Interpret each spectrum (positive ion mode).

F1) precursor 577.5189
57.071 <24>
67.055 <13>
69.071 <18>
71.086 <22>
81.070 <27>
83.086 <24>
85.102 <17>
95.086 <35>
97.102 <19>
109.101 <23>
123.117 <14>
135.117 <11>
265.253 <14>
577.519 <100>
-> Ion formula probably C37H69O4+. Retention 7.5 min.
Peaks:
- 577.519 = precursor
- 265.253 = C18H33O+
- 135.117 = C10H15+
- 123.117 = C9H15+
- 109.101 = C8H13+
- 97.102 = C7H13+
- 95.086 = C7H11+
- 85.102 = C6H13+
- 83.086 = C6H11+
- 81.070 = C6H9+
- 71.086 = C5H11+
- 69.071 = C5H9+
- 67.055 = C5H7+
- 57.071 = C4H9+

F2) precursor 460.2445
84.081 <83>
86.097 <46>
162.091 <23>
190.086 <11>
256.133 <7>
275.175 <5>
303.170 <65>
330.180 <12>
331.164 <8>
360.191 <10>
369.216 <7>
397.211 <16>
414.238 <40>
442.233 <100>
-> Ion C24H34N3O6+, likely [M+H]+ of C24H33N3O6; structure open. Retention 7.3 min.
Peaks:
- 442.233 = C24H32N3O5+ (loss of H2O)
- 414.238 = C23H32N3O4+ (loss of CH2O2)
- 397.211 = C23H29N2O4+ (loss of CH5NO2)
- 369.216 = C22H29N2O3+ (loss of C2H5NO3)
- 360.191 = C19H26N3O4+ (loss of C5H8O2)
- 331.164 = C18H23N2O4+ (loss of C6H11NO2)
- 330.180 = C18H24N3O3+ (loss of C6H10O3)
- 303.170 = C17H23N2O3+ (loss of C7H11NO3)
- 275.175 = C16H23N2O2+ (loss of C8H11NO4)
- 256.133 = C16H18NO2+
- 190.086 = C11H12NO2+
- 162.091 = C10H12NO+
- 86.097 = C5H12N+
- 84.081 = C5H10N+

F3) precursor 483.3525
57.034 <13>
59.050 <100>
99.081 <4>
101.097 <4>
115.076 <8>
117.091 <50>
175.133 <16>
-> Level 2: PPG (8) | C24H50O9 | [M+H]+ | CC(O)COC(C)COC(C)COC(C)COC(C)COC(C)COC(C)COC(C)CO. (Organic oxygen compounds / Organooxygen compounds). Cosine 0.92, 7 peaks. Retention 6.7 min.
Peaks:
- 175.133 = C9H19O3+
- 117.091 = C6H13O2+
- 115.076 = C6H11O2+
- 101.097 = C6H13O+
- 99.081 = C6H11O+
- 59.050 = C3H7O+
- 57.034 = C3H5O+

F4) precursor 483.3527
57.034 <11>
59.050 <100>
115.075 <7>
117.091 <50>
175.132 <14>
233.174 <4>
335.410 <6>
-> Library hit: PPG (8); C24H50O9; [M+H]+; CC(O)COC(C)COC(C)COC(C)COC(C)COC(C)COC(C)COC(C)CO. Belongs to Organooxygen compounds. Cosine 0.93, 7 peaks. Retention 6.7 min.
Peaks:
- 233.174 = C12H25O4+
- 175.132 = C9H19O3+
- 117.091 = C6H13O2+
- 115.075 = C6H11O2+
- 59.050 = C3H7O+
- 57.034 = C3H5O+

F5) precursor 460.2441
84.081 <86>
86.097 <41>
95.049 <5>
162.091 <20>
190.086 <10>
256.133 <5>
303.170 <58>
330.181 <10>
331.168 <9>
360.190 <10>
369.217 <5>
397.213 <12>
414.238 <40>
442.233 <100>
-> Ion C24H34N3O6+, likely [M+H]+ of C24H33N3O6; structure open. Retention 7.4 min.
Peaks:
- 442.233 = C24H32N3O5+ (loss of H2O)
- 414.238 = C23H32N3O4+ (loss of CH2O2)
- 397.213 = C23H29N2O4+ (loss of CH5NO2)
- 369.217 = C22H29N2O3+ (loss of C2H5NO3)
- 330.181 = C18H24N3O3+ (loss of C6H10O3)
- 303.170 = C17H23N2O3+ (loss of C7H11NO3)
- 256.133 = C16H18NO2+
- 190.086 = C11H12NO2+
- 162.091 = C10H12NO+
- 95.049 = C6H7O+
- 86.097 = C5H12N+
- 84.081 = C5H10N+

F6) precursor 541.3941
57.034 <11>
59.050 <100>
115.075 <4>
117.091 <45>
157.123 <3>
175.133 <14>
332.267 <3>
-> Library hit: PPG (9); C27H56O10; [M+H]+; CC(O)COC(C)COC(C)COC(C)COC(C)COC(C)COC(C)COC(C)COC(C)CO. Belongs to Organooxygen compounds. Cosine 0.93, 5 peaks. Retention 7.1 min.
Peaks:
- 175.133 = C9H19O3+
- 117.091 = C6H13O2+
- 115.075 = C6H11O2+
- 59.050 = C3H7O+
- 57.034 = C3H5O+

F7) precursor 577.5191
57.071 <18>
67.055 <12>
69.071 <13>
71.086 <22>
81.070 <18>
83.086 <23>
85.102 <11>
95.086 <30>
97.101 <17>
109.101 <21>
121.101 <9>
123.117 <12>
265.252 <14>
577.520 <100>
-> Composition C37H69O4+; not identified further. Class: Glycerolipids. Retention 7.5 min.
Peaks:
- 577.520 = precursor
- 265.252 = C18H33O+
- 123.117 = C9H15+
- 121.101 = C9H13+
- 109.101 = C8H13+
- 97.101 = C7H13+
- 95.086 = C7H11+
- 85.102 = C6H13+
- 83.086 = C6H11+
- 81.070 = C6H9+
- 71.086 = C5H11+
- 69.071 = C5H9+
- 67.055 = C5H7+
- 57.071 = C4H9+

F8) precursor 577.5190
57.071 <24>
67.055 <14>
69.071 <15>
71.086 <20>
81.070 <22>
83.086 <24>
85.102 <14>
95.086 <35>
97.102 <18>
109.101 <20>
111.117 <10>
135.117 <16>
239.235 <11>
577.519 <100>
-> Ion formula probably C37H69O4+. Retention 7.5 min.
Peaks:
- 577.519 = precursor
- 135.117 = C10H15+
- 111.117 = C8H15+
- 109.101 = C8H13+
- 97.102 = C7H13+
- 95.086 = C7H11+
- 85.102 = C6H13+
- 83.086 = C6H11+
- 81.070 = C6H9+
- 71.086 = C5H11+
- 69.071 = C5H9+
- 67.055 = C5H7+
- 57.071 = C4H9+

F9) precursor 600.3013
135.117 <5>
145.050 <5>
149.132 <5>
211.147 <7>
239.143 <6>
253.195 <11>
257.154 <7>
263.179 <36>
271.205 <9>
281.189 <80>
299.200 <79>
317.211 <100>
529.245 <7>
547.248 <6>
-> Ion C29H46NO12+, likely [M+NH4]+ of C29H42O12; structure open. Retention 6.7 min.
Peaks:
- 529.245 = C29H37O9+ (loss of H9NO3)
- 317.211 = C20H29O3+
- 299.200 = C20H27O2+
- 281.189 = C20H25O+
- 271.205 = C19H27O+
- 263.179 = C20H23+
- 257.154 = C17H21O2+
- 253.195 = C19H25+
- 239.143 = C17H19O+
- 211.147 = C16H19+
- 149.132 = C11H17+
- 145.050 = C6H9O4+
- 135.117 = C10H15+

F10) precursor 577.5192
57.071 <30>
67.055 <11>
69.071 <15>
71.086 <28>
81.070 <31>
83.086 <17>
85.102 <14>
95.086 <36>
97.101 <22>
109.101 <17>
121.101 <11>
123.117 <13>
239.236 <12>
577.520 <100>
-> Composition C37H69O4+; not identified further. Class: Glycerolipids. Retention 7.5 min.
Peaks:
- 577.520 = precursor
- 239.236 = C16H31O+
- 123.117 = C9H15+
- 121.101 = C9H13+
- 109.101 = C8H13+
- 97.101 = C7H13+
- 95.086 = C7H11+
- 85.102 = C6H13+
- 83.086 = C6H11+
- 81.070 = C6H9+
- 71.086 = C5H11+
- 69.071 = C5H9+
- 67.055 = C5H7+
- 57.071 = C4H9+

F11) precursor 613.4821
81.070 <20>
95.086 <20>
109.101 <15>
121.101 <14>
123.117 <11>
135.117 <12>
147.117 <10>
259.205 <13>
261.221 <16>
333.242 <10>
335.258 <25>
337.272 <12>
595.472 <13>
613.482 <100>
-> Ion C39H65O5+, likely [M+H]+ of C39H64O5; structure open. Class: Glycerolipids. Retention 7.6 min.
Peaks:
- 613.482 = precursor
- 595.472 = C39H63O4+ (loss of H2O)
- 335.258 = C21H35O3+
- 333.242 = C21H33O3+
- 261.221 = C18H29O+
- 259.205 = C18H27O+
- 147.117 = C11H15+
- 135.117 = C10H15+
- 123.117 = C9H15+
- 121.101 = C9H13+
- 109.101 = C8H13+
- 95.086 = C7H11+
- 81.070 = C6H9+

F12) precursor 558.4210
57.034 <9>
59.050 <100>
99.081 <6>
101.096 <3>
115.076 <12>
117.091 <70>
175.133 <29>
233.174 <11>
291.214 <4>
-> C27H56O10, seen as [M+NH4]+; assigned to PPG (9), CC(O)COC(C)COC(C)COC(C)COC(C)COC(C)COC(C)COC(C)COC(C)CO. Class: Organooxygen compounds. Retention 7.2 min.
Peaks:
- 233.174 = C12H25O4+
- 175.133 = C9H19O3+
- 117.091 = C6H13O2+
- 115.076 = C6H11O2+
- 99.081 = C6H11O+
- 59.050 = C3H7O+
- 57.034 = C3H5O+
Structure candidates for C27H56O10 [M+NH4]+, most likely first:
- PPG (9), CC(O)COC(C)COC(C)COC(C)COC(C)COC(C)COC(C)COC(C)COC(C)CO (0.96)
- none of these (0.04)

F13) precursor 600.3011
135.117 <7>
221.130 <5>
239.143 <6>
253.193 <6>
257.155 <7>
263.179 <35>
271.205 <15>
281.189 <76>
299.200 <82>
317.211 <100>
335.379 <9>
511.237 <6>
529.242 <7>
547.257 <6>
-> Ion C29H46NO12+, likely [M+NH4]+ of C29H42O12; structure open. Retention 6.8 min.
Peaks:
- 547.257 = C29H39O10+ (loss of 2 H2O + NH3)
- 529.242 = C29H37O9+ (loss of H9NO3)
- 317.211 = C20H29O3+
- 299.200 = C20H27O2+
- 281.189 = C20H25O+
- 271.205 = C19H27O+
- 263.179 = C20H23+
- 257.155 = C17H21O2+
- 239.143 = C17H19O+
- 135.117 = C10H15+

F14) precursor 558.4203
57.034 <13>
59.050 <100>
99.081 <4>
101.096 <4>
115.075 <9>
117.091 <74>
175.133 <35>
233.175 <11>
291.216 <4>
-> C27H56O10, seen as [M+NH4]+; assigned to PPG (9), CC(O)COC(C)COC(C)COC(C)COC(C)COC(C)COC(C)COC(C)COC(C)CO. Class: Organooxygen compounds. Retention 7.1 min.
Peaks:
- 291.216 = C15H31O5+
- 233.175 = C12H25O4+
- 175.133 = C9H19O3+
- 117.091 = C6H13O2+
- 115.075 = C6H11O2+
- 101.096 = C6H13O+
- 99.081 = C6H11O+
- 59.050 = C3H7O+
- 57.034 = C3H5O+
Structure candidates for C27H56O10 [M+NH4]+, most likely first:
- PPG (9), CC(O)COC(C)COC(C)COC(C)COC(C)COC(C)COC(C)COC(C)COC(C)CO (0.96)
- none of these (0.04)

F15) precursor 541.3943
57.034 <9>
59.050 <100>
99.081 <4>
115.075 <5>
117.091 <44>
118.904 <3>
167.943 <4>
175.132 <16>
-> [M+H]+, C27H56O10, CC(O)COC(C)COC(C)COC(C)COC(C)COC(C)COC(C)COC(C)COC(C)CO, PPG (9) [level 2]. Belongs to Organic oxygen compounds / Organooxygen compounds. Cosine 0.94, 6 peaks. Retention 7.2 min.
Peaks:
- 175.132 = C9H19O3+
- 117.091 = C6H13O2+
- 115.075 = C6H11O2+
- 99.081 = C6H11O+
- 59.050 = C3H7O+
- 57.034 = C3H5O+

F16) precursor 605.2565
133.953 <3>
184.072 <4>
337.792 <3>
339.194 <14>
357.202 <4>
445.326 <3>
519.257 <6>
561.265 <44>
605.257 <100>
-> Ion C29H42NaO12+, likely [M+Na]+ of C29H42O12; structure open. Retention 6.8 min.
Peaks:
- 605.257 = precursor
- 561.265 = C28H42NaO10+ (loss of CO2)
- 519.257 = C26H40NaO9+ (loss of C3H2O3)
- 339.194 = C20H28NaO3+

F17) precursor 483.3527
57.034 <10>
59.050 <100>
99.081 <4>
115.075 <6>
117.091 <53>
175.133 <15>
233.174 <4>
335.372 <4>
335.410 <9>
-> Level 2: PPG (8) | C24H50O9 | [M+H]+ | CC(O)COC(C)COC(C)COC(C)COC(C)COC(C)COC(C)COC(C)CO. Class: Organooxygen compounds. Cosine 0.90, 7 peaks. Retention 6.7 min.
Peaks:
- 233.174 = C12H25O4+
- 175.133 = C9H19O3+
- 117.091 = C6H13O2+
- 115.075 = C6H11O2+
- 99.081 = C6H11O+
- 59.050 = C3H7O+
- 57.034 = C3H5O+

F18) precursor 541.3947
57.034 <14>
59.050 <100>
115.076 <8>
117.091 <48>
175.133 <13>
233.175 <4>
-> [M+H]+ of PPG (9) (C27H56O10); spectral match. CC(O)COC(C)COC(C)COC(C)COC(C)COC(C)COC(C)COC(C)COC(C)CO. (Organic oxygen compounds > Organooxygen compounds). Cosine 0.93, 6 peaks. Retention 7.2 min.
Peaks:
- 233.175 = C12H25O4+
- 175.133 = C9H19O3+
- 117.091 = C6H13O2+
- 115.076 = C6H11O2+
- 59.050 = C3H7O+
- 57.034 = C3H5O+

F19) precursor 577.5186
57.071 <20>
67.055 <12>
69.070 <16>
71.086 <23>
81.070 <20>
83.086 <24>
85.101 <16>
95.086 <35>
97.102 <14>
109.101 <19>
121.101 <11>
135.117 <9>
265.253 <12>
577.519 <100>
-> Ion formula probably C37H69O4+. Retention 7.6 min.
Peaks:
- 577.519 = precursor
- 265.253 = C18H33O+
- 135.117 = C10H15+
- 121.101 = C9H13+
- 109.101 = C8H13+
- 97.102 = C7H13+
- 95.086 = C7H11+
- 85.101 = C6H13+
- 83.086 = C6H11+
- 81.070 = C6H9+
- 71.086 = C5H11+
- 69.070 = C5H9+
- 67.055 = C5H7+
- 57.071 = C4H9+

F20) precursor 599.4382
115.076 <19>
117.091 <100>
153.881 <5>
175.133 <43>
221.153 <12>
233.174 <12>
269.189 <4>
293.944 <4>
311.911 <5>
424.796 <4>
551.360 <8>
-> [M+H]+ of C30H62O11: PPG (10), CC(O)COC(C)COC(C)COC(C)COC(C)COC(C)COC(C)COC(C)COC(C)COC(C)CO, or an isomer much like it. Class: Organooxygen compounds. Retention 7.5 min.
Peaks:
- 269.189 = C19H25O+
- 233.174 = C12H25O4+
- 221.153 = C14H21O2+
- 175.133 = C9H19O3+
- 117.091 = C6H13O2+
- 115.076 = C6H11O2+
Structure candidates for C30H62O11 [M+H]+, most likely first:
- PPG (10), CC(O)COC(C)COC(C)COC(C)COC(C)COC(C)COC(C)COC(C)COC(C)COC(C)CO (0.49)
- CC(O)COC(C)COC(C)COC(C)COC(C)COCC(C)OCC(C)OCC(C)OCC(C)OCC(C)O (0.09)
- none of these (0.42)

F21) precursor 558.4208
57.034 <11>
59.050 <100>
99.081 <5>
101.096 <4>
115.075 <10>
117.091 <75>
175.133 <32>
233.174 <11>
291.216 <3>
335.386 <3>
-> C27H56O10, seen as [M+NH4]+; assigned to PPG (9), CC(O)COC(C)COC(C)COC(C)COC(C)COC(C)COC(C)COC(C)COC(C)CO. Class: Organooxygen compounds. Retention 7.2 min.
Peaks:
- 233.174 = C12H25O4+
- 175.133 = C9H19O3+
- 117.091 = C6H13O2+
- 115.075 = C6H11O2+
- 99.081 = C6H11O+
- 59.050 = C3H7O+
- 57.034 = C3H5O+
Structure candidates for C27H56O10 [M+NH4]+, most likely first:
- PPG (9), CC(O)COC(C)COC(C)COC(C)COC(C)COC(C)COC(C)COC(C)COC(C)CO (0.96)
- none of these (0.04)

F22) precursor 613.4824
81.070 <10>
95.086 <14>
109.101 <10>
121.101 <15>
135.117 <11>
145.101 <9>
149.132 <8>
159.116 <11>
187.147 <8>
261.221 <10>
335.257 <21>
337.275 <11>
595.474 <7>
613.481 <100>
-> Ion C39H65O5+, likely [M+H]+ of C39H64O5; structure open. Class: Glycerolipids. Retention 7.5 min.
Peaks:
- 613.481 = precursor
- 595.474 = C39H63O4+ (loss of H2O)
- 337.275 = C21H37O3+
- 335.257 = C21H35O3+
- 261.221 = C18H29O+
- 159.116 = C12H15+
- 149.132 = C11H17+
- 145.101 = C11H13+
- 135.117 = C10H15+
- 121.101 = C9H13+
- 109.101 = C8H13+
- 95.086 = C7H11+
- 81.070 = C6H9+

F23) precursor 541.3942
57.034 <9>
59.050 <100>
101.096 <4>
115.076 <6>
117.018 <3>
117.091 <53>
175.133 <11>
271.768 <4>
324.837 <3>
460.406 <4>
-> [M+H]+ of PPG (9) (C27H56O10); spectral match. CC(O)COC(C)COC(C)COC(C)COC(C)COC(C)COC(C)COC(C)COC(C)CO. Compound class: Organic oxygen compounds / Organooxygen compounds. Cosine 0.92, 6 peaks. Retention 7.1 min.
Peaks:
- 175.133 = C9H19O3+
- 117.091 = C6H13O2+
- 115.076 = C6H11O2+
- 101.096 = C6H13O+
- 59.050 = C3H7O+
- 57.034 = C3H5O+

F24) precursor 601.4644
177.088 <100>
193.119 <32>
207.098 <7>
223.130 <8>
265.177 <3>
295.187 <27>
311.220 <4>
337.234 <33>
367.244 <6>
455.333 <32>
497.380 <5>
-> No annotation. Retention 7.6 min.

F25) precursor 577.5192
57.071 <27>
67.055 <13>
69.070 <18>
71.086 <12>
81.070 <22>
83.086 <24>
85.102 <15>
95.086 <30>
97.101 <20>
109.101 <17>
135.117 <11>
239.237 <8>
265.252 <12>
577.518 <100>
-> Ion formula probably C37H69O4+. Retention 7.5 min.
Peaks:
- 577.518 = precursor
- 265.252 = C18H33O+
- 239.237 = C16H31O+
- 135.117 = C10H15+
- 109.101 = C8H13+
- 97.101 = C7H13+
- 95.086 = C7H11+
- 85.102 = C6H13+
- 83.086 = C6H11+
- 81.070 = C6H9+
- 71.086 = C5H11+
- 69.070 = C5H9+
- 67.055 = C5H7+
- 57.071 = C4H9+

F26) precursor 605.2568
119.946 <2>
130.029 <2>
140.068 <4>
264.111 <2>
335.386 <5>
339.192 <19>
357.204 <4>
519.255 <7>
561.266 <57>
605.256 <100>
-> Ion C29H42NaO12+, likely [M+Na]+ of C29H42O12; structure open. Retention 6.7 min.
Peaks:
- 605.256 = precursor
- 561.266 = C28H42NaO10+ (loss of CO2)
- 519.255 = C26H40NaO9+ (loss of C3H2O3)
- 357.204 = C20H30NaO4+
- 339.192 = C20H28NaO3+

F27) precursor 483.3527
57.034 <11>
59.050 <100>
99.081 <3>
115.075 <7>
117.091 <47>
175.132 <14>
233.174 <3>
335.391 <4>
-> Putatively PPG (8) (C24H50O9, [M+H]+): CC(O)COC(C)COC(C)COC(C)COC(C)COC(C)COC(C)COC(C)CO. Class: Organic oxygen compounds > Organooxygen compounds. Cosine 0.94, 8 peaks. Retention 6.7 min.
Peaks:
- 233.174 = C12H25O4+
- 175.132 = C9H19O3+
- 117.091 = C6H13O2+
- 115.075 = C6H11O2+
- 99.081 = C6H11O+
- 59.050 = C3H7O+
- 57.034 = C3H5O+

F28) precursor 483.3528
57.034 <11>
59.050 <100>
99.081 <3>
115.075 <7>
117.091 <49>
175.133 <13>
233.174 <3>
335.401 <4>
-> [M+H]+, C24H50O9, CC(O)COC(C)COC(C)COC(C)COC(C)COC(C)COC(C)COC(C)CO, PPG (8) [level 2]. Belongs to Organic oxygen compounds / Organooxygen compounds. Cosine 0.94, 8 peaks. Retention 6.7 min.
Peaks:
- 233.174 = C12H25O4+
- 175.133 = C9H19O3+
- 117.091 = C6H13O2+
- 115.075 = C6H11O2+
- 99.081 = C6H11O+
- 59.050 = C3H7O+
- 57.034 = C3H5O+

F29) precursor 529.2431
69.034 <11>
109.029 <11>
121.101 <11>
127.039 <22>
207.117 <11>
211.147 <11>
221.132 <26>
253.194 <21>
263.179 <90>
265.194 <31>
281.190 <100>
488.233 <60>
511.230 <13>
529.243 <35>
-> Composition C29H37O9+; not identified further. Class: Prenol lipids. Retention 6.7 min.
Peaks:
- 529.243 = precursor
- 511.230 = C29H35O8+ (loss of H2O)
- 281.190 = C20H25O+
- 265.194 = C20H25+
- 263.179 = C20H23+
- 253.194 = C19H25+
- 221.132 = C17H17+
- 211.147 = C16H19+
- 207.117 = C16H15+
- 127.039 = C6H7O3+
- 121.101 = C9H13+
- 109.029 = C6H5O2+
- 69.034 = C4H5O+

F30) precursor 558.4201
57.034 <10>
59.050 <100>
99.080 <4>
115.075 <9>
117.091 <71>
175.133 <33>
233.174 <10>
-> C27H56O10, seen as [M+NH4]+; assigned to PPG (9), CC(O)COC(C)COC(C)COC(C)COC(C)COC(C)COC(C)COC(C)COC(C)CO. Class: Organooxygen compounds. Retention 7.1 min.
Peaks:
- 233.174 = C12H25O4+
- 175.133 = C9H19O3+
- 117.091 = C6H13O2+
- 115.075 = C6H11O2+
- 99.080 = C6H11O+
- 59.050 = C3H7O+
- 57.034 = C3H5O+
Structure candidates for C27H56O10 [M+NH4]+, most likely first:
- PPG (9), CC(O)COC(C)COC(C)COC(C)COC(C)COC(C)COC(C)COC(C)COC(C)CO (0.96)
- none of these (0.04)

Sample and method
Species: Selaginella kraussiana
Acquired on: Orbitrap Fusion
Setting: botanical garden, adult live plants
Study: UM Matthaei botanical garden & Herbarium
